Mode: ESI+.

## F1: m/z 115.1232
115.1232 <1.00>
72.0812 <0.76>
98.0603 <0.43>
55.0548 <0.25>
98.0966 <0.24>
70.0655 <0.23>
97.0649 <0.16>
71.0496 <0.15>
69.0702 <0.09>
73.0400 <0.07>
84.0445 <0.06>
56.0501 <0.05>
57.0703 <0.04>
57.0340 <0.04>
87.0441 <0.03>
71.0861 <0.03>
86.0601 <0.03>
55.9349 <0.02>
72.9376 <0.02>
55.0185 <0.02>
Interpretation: Ion formula C6H15N2+; adduct and structure open. Eluted at 0.6 min.
Annotated peaks: 55.0548 C4H7+ loss of C2H8N2; 56.0501 C3H6N+ loss of C3H9N; 57.0703 C4H9+ loss of C2H6N2; 69.0702 C5H9+ loss of CH6N2; 70.0655 C4H8N+ loss of C2H7N; 72.0812 C4H10N+ loss of C2H5N; 98.0966 C6H12N+ loss of NH3; 115.1232 precursor

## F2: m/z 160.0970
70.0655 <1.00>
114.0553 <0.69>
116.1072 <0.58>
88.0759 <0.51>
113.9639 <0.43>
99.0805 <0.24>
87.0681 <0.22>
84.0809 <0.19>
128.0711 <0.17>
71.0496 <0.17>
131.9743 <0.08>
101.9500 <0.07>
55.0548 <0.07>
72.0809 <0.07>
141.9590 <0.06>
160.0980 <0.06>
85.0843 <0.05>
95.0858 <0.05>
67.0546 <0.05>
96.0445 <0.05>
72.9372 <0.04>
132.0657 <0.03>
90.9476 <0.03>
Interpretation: C7H14NO3+; most likely C7H13NO3 as [M+H]+. No structure assigned. Eluted at 2.4 min.
Annotated peaks: 55.0548 C4H7+; 67.0546 C5H7+ loss of C2H7NO3; 70.0655 C4H8N+ loss of C3H6O3; 71.0496 C4H7O+ loss of C3H7NO2; 72.0809 C4H10N+ loss of C3H4O3; 84.0809 C5H10N+ loss of C2H4O3; 88.0759 C4H10NO+ loss of C3H4O2; 96.0445 C5H6NO+ loss of C2H8O2; 99.0805 C6H11O+ loss of CH3NO2; 114.0553 C5H8NO2+ loss of C2H6O; 116.1072 C6H14NO+ loss of CO2; 128.0711 C6H10NO2+ loss of CH4O; 160.0980 precursor

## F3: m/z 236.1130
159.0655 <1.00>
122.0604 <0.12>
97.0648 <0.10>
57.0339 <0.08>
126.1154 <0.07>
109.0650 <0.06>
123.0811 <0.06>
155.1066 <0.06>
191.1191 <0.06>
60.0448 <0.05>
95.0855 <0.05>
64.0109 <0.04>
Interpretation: Best structure, with high confidence: triacetin, CC(=O)OCC(COC(C)=O)OC(C)=O (C9H14O6, [M+NH4]+). Eluted at 2.9 min.
Ranked candidates for C9H14O6 [M+NH4]+: triacetin, CC(=O)OCC(COC(C)=O)OC(C)=O 0.95; not listed 0.05
Annotated peaks: 57.0339 C3H5O+; 95.0855 C7H11+; 97.0648 C6H9O+; 109.0650 C7H9O+; 159.0655 C7H11O4+ loss of C2H7NO2

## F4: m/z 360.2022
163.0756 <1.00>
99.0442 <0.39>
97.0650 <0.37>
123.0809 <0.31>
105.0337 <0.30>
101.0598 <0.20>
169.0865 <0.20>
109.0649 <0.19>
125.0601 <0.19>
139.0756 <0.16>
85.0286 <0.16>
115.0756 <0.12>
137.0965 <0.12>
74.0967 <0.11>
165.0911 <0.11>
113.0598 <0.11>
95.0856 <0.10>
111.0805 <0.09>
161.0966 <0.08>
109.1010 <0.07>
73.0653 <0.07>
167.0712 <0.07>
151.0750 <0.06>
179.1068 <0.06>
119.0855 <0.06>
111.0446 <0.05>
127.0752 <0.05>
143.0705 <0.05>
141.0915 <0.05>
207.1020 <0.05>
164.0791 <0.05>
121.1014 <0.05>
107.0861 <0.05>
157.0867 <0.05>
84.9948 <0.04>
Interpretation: Precursor ion composition C17H30NO7+; no structure assigned. Eluted at 3.4 min.
Annotated peaks: 73.0653 C4H9O+; 85.0286 C4H5O2+; 95.0856 C7H11+; 97.0650 C6H9O+; 99.0442 C5H7O2+; 101.0598 C5H9O2+; 105.0337 C7H5O+; 107.0861 C8H11+; 109.0649 C7H9O+; 109.1010 C8H13+; 111.0446 C6H7O2+; 111.0805 C7H11O+; 113.0598 C6H9O2+; 115.0756 C6H11O2+; 119.0855 C9H11+; 121.1014 C9H13+; 125.0601 C7H9O2+; 127.0752 C7H11O2+; 137.0965 C9H13O+; 139.0756 C8H11O2+; 141.0915 C8H13O2+; 143.0705 C7H11O3+; 151.0750 C9H11O2+; 157.0867 C8H13O3+; 161.0966 C11H13O+; 163.0756 C10H11O2+; 165.0911 C10H13O2+; 167.0712 C9H11O3+; 169.0865 C9H13O3+; 179.1068 C11H15O2+

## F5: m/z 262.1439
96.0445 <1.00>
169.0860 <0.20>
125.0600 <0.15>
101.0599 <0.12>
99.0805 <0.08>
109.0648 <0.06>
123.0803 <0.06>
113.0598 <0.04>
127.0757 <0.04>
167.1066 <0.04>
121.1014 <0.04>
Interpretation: Ion formula C15H20NO3+; adduct and structure open. Eluted at 3.6 min.
Annotated peaks: 96.0445 C5H6NO+; 99.0805 C6H11O+; 101.0599 C5H9O2+; 109.0648 C7H9O+; 113.0598 C6H9O2+; 125.0600 C7H9O2+; 127.0757 C7H11O2+; 169.0860 C9H13O3+ loss of C6H7N

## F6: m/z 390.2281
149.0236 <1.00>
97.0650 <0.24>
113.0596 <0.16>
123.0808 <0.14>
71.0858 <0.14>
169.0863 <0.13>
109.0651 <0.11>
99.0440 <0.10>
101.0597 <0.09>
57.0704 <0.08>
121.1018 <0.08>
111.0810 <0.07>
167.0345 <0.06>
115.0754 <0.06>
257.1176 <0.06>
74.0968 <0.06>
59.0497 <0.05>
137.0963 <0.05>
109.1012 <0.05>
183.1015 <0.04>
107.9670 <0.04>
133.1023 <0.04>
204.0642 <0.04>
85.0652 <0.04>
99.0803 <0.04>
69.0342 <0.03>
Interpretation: Ion formula C22H32NO5+; adduct and structure open. Eluted at 4.7 min.
Annotated peaks: 57.0704 C4H9+; 59.0497 C3H7O+; 71.0858 C5H11+; 97.0650 C6H9O+; 99.0440 C5H7O2+; 101.0597 C5H9O2+; 109.0651 C7H9O+; 109.1012 C8H13+; 111.0810 C7H11O+; 113.0596 C6H9O2+; 115.0754 C6H11O2+; 121.1018 C9H13+; 137.0963 C9H13O+; 149.0236 C8H5O3+; 167.0345 C8H7O4+; 169.0863 C9H13O3+; 183.1015 C10H15O3+; 257.1176 C16H17O3+

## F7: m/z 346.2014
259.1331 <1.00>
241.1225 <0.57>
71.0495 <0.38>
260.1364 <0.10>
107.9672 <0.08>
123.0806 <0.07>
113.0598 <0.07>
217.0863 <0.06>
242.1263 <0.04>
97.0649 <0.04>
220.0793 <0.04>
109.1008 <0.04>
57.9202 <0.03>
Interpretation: Tentative composition C20H28NO4+. Eluted at 5.7 min.
Annotated peaks: 71.0495 C4H7O+; 97.0649 C6H9O+; 113.0598 C6H9O2+; 217.0863 C13H13O3+; 241.1225 C16H17O2+; 259.1331 C16H19O3+ loss of C4H9NO

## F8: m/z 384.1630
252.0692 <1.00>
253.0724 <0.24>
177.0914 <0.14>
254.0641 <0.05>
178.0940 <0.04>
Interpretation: C22H26NO3S+; most likely C22H25NO3S as [M+H]+. No structure assigned. Eluted at 6.0 min.
Annotated peaks: 177.0914 C11H13O2+; 252.0692 C12H14NO3S+; 254.0641 C15H12NOS+

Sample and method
Source: Homo sapiens
Mass spectrometer: Q Exactive
Sample: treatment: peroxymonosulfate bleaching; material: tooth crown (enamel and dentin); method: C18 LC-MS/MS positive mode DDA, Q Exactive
Study: phase 3 300 human teeth samples
